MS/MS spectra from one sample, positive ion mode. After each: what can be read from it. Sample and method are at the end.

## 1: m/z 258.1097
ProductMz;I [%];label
86.0964;7;C5H12N+
104.1069;100;C5H14NO+
124.9997;10;C2H6O4P+
140.0681;33;
141.0717;3;
184.0732;8;C5H15NO4P+ (loss of C3H6O2)
217.0682;9;
258.1098;18;C8H21NO6P+ (precursor)
Result: The ion is C8H21NO6P+. Likely class: Glycerophospholipids. (p = 1.00). Retention time: 17 s.

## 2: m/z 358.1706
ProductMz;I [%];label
69.0340;5;C4H5O+
70.0654;10;
72.0811;9;
75.0443;6;C3H7O2+
84.0810;7;
85.0285;16;C4H5O2+
86.0967;4;
87.0442;11;C4H7O2+
89.1073;8;
97.0286;6;C5H5O2+
99.0440;17;C5H7O2+
111.0443;4;C6H7O2+
127.0393;25;C6H7O3+
129.0547;11;C6H9O3+
137.0459;5;
145.0495;15;C6H9O4+
159.0651;30;C7H11O4+
177.0758;100;C7H13O5+
Result: C13H28NO10+; most likely C13H24O10 as [M+NH4]+. No structure assigned. (p = 0.99). Retention time: 23 s.

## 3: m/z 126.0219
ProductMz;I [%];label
81.0448;6;
84.9598;16;
102.9702;2;
108.0113;56;C2H6NO2S+ (loss of H2O)
108.9954;2;C2H5O3S+ (loss of NH3)
109.0283;3;
126.0219;100;C2H8NO3S+ (precursor)
Result: Best structure, with high confidence: Taurine, NCCS(=O)(=O)O (C2H7NO3S, [M+H]+). Likely class: Organic sulfonic acids and derivatives. (p = 0.92). Retention time: 17 s.
Possible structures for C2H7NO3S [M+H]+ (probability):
- Taurine, NCCS(=O)(=O)O (0.92)
- other (0.08)

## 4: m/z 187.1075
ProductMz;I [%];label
70.0654;37;C4H8N+
72.0809;8;C4H10N+
84.0445;8;C4H6NO+
84.0809;14;C5H10N+
85.0285;6;C4H5O2+
86.0965;12;C5H12N+
88.0217;9;
100.0756;12;C5H10NO+ (loss of C3H5NO2)
116.0706;100;C5H10NO2+ (loss of C3H5NO)
119.9755;11;
126.0551;9;C6H8NO2+ (loss of C2H7NO)
128.0705;10;C6H10NO2+ (loss of C2H5NO)
140.1069;67;
140.1433;13;
143.0447;7;C5H7N2O3+ (loss of C3H8)
169.1336;75;
170.1174;7;
187.1087;12;C8H15N2O3+ (precursor)
Result: C8H15N2O3+; most likely C8H14N2O3 as [M+H]+. No structure assigned. Likely class: Carboxylic acids and derivatives. (p = 0.94). Retention time: 23 s.
Possible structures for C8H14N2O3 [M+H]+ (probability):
- Alanyl-proline, CC(N)C(=O)N1CCCC1C(=O)O (0.34)
- other (0.66)

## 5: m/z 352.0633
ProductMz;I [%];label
70.0654;9;C4H8N+
72.0811;3;
84.0445;35;C4H6NO+
84.0809;9;C5H10N+
86.0964;6;C5H12N+
110.0709;6;C5H8N3+
122.0270;100;C3H8NO2S+
129.1019;8;C6H13N2O+
130.0500;23;C5H8NO3+
177.9990;25;C5H8NO2S2+
185.0385;3;
195.0258;39;C5H11N2O2S2+
199.0715;8;C8H11N2O4+
223.0207;42;C6H11N2O3S2+
231.0435;44;C8H11N2O4S+
289.0301;8;C10H13N2O4S2+ (loss of CH5NO2)
352.0648;16;C11H18N3O6S2+ (precursor)
Result: The ion is C11H18N3O6S2+. Likely class: Carboxylic acids and derivatives. (p = 0.99). Retention time: 27 s.
Possible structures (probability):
- NC(CCC(=O)NC(CSSCC(N)C(=O)O)C(=O)O)C(=O)O as [M+H-H2O]+ (0.19)
- NC(CCC(=O)NC1CSSCC(C(=O)O)NC1=O)C(=O)O as [M+H]+ (0.08)
- other (0.73)

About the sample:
Source given for the study: environmental samples
Instrument: Q Exactive
Preparation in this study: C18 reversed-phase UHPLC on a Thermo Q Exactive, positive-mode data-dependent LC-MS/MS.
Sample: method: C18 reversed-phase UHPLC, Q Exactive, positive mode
Study: EMP 500 Metabolomics
